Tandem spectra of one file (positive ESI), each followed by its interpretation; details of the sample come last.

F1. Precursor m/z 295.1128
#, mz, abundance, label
1, 154.0505, 449, C7H8NO3+
2, 152.0336, 514, C7H6NO3+
3, 122.0603, 583, C7H8NO+
4, 112.0386, 470, C5H6NO2+
5, 109.0287, 384, C6H5O2+
6, 97.0281, 999, C5H5O2+
7, 96.0437, 468, C5H6NO+
8, 88.0380, 411, C3H6NO2+
9, 87.0553, 659, C3H7N2O+
10, 84.0438, 398, C4H6NO+
11, 82.0301, 471, 
12, 81.0330, 631, C5H5O+
13, 80.0486, 410, C5H6N+
14, 74.0238, 965, C2H4NO2+
15, 70.0284, 585, C3H4NO+
16, 69.0345, 414, C4H5O+
17, 55.0172, 621, C3H3O+
18, 43.0177, 747, C2H3O+
Annotation: Likely formula C10H18N2O8 ([M+H]+, ion C10H19N2O8+). RT 31 s.

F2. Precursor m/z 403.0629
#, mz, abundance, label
1, 403.0617, 999, C17H16NaO10+ precursor
2, 370.1397, 22, 
3, 343.9579, 22, 
4, 260.0531, 32, 
5, 244.9945, 20, 
6, 228.0179, 79, 
7, 227.2606, 26, 
8, 227.0715, 12, 
9, 227.0141, 193, C7H8NaO7+
10, 217.1278, 9, 
11, 217.0459, 394, C10H10NaO4+
12, 209.0470, 12, 
13, 209.0045, 222, C7H6NaO6+
14, 199.0334, 71, 
15, 189.0065, 13, 
16, 188.9794, 77, 
17, 177.0547, 97, C10H9O3+
Annotation: Likely formula C17H16O10 ([M+Na]+, ion C17H16NaO10+). RT 93 s.

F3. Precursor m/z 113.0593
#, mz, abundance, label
1, 111.0216, 37, 
2, 83.9402, 38, 
3, 73.0440, 48, 
4, 73.0285, 227, C3H5O2+ loss of C3H4
5, 58.9598, 210, 
6, 56.9410, 207, 
7, 55.0566, 24, 
8, 55.0169, 999, C3H3O+ loss of C3H6O
9, 40.9678, 83, 
Annotation: Composition C6H9O2+; not identified further. RT 138 s.

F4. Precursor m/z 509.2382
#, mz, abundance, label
1, 509.2399, 210, C26H37O10+ precursor
2, 403.2101, 103, C23H31O6+
3, 367.1772, 198, 
4, 354.1696, 102, 
5, 349.1638, 353, C19H25O6+
6, 343.1509, 245, C20H23O5+
7, 279.1211, 579, C15H19O5+
8, 261.1125, 677, C15H17O4+
9, 252.0927, 104, C20H12+•
10, 249.1146, 127, 
11, 233.1174, 294, C14H17O3+
12, 199.1118, 129, C14H15O+
13, 197.0927, 108, 
14, 191.1061, 565, C12H15O2+
15, 173.0958, 999, C12H13O+
16, 145.1021, 206, 
17, 125.0581, 123, 
18, 83.0486, 839, C5H7O+
Annotation: Likely formula C26H36O10 ([M+H]+, ion C26H37O10+). RT 156 s.

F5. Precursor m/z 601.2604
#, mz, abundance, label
1, 601.2612, 999, C30H42NaO11+ precursor
2, 583.4236, 18, 
3, 542.2395, 15, 
4, 541.2391, 262, C28H38NaO9+ loss of C2H4O2
5, 501.5291, 11, 
6, 501.2095, 92, 
7, 441.1884, 143, 
8, 419.2059, 27, 
9, 415.2523, 63, 
10, 401.1913, 23, C21H30NaO6+
11, 372.2032, 34, C24H29NaO2+•
12, 353.1358, 22, 
13, 341.1353, 130, 
14, 309.1472, 36, 
15, 290.1102, 24, 
16, 189.0888, 38, C10H14NaO2+
17, 161.0933, 34, C9H14NaO+
18, 83.0488, 15, C5H7O+
Annotation: Likely formula C30H42O11 ([M+Na]+, ion C30H42NaO11+). RT 202 s.

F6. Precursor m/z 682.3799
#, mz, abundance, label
1, 505.2804, 390, C28H41O8+
2, 391.2119, 307, C22H31O6+
3, 361.1649, 373, C20H25O6+
4, 347.1497, 601, C19H23O6+
5, 301.2158, 276, C20H29O2+
6, 277.1071, 999, C15H17O5+
7, 259.0956, 716, C15H15O4+
8, 231.1009, 968, C14H15O3+
9, 217.0838, 630, C13H13O3+
10, 215.1042, 273, 
11, 199.0755, 229, C13H11O2+
12, 189.0894, 298, C12H13O2+
13, 171.0791, 350, C12H11O+
14, 161.0956, 284, C11H13O+
15, 143.0860, 770, C11H11+
16, 123.1172, 598, C9H15+
17, 83.0478, 236, C5H7O+
18, 55.0532, 252, C4H7+
Annotation: Likely formula C35H52O12 ([M+NH4]+, ion C35H56NO12+). Likely class: Carboxylic acids and derivatives. RT 271 s.
Candidates for C35H52O12 [M+NH4]+, with the chance of each: CC=C(C)C(=O)OC1C(C)=C2C(C1OC(=O)CCCCCCC)C(C)(OC(C)=O)CC(OC(=O)C(C)CC)C1(O)C2OC(=O)C1(C)O: 0.06 | CC=C(C)C(=O)OC1C(C)=C2C(C1OC(=O)CCCC(C)CC)C(C)(OC(C)=O)CC(OC(=O)C(C)CC)C1(O)C2OC(=O)C1(C)O: 0.05 | none of these: 0.89

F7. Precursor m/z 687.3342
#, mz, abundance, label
1, 687.3349, 999, C35H52NaO12+ precursor
2, 627.3124, 256, C33H48NaO10+ loss of C2H4O2
3, 587.2798, 77, 
4, 577.3498, 26, 
5, 527.2604, 208, 
6, 483.1982, 45, C25H32NaO8+
7, 469.1831, 107, C24H30NaO8+
8, 401.1585, 28, 
9, 387.1435, 53, C21H23O7+
10, 369.1273, 71, 
11, 351.1918, 44, 
12, 337.1761, 79, C20H26NaO3+
13, 337.1386, 35, C19H22NaO4+
14, 259.0958, 35, C15H15O4+
15, 237.0850, 32, 
16, 231.1015, 52, C14H15O3+
17, 119.0489, 25, C8H7O+
18, 43.0177, 26, C2H3O+
Annotation: Likely formula C35H52O12 ([M+Na]+, ion C35H52NaO12+). RT 272 s.
Candidates for C35H52O12 [M+Na]+, with the chance of each: CC=C(C)C(=O)OC1C(C)=C2C(C1OC(=O)CCCCCCC)C(C)(OC(C)=O)CC(OC(=O)C(C)CC)C1(O)C2OC(=O)C1(C)O: 0.09 | CC=C(C)C(=O)OC1C(C)=C2C(C1OC(=O)CCCCC(C)CC)C(C)(OC(C)=O)CC(OC(=O)CCC)C1(O)C2OC(=O)C1(C)O (in silico): 0.08 | CC=C(C)C(=O)OC1C(C)=C2C(C1OC(=O)CCCC(C)CC)C(C)(OC(C)=O)CC(OC(=O)C(C)CC)C1(O)C2OC(=O)C1(C)O: 0.05 | none of these: 0.78

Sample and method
Organism or sample type: Thapsia garganica
Preparation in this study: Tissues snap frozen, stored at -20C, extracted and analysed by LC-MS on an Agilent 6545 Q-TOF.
Data set: Thapsia Chemical Defense
Tags: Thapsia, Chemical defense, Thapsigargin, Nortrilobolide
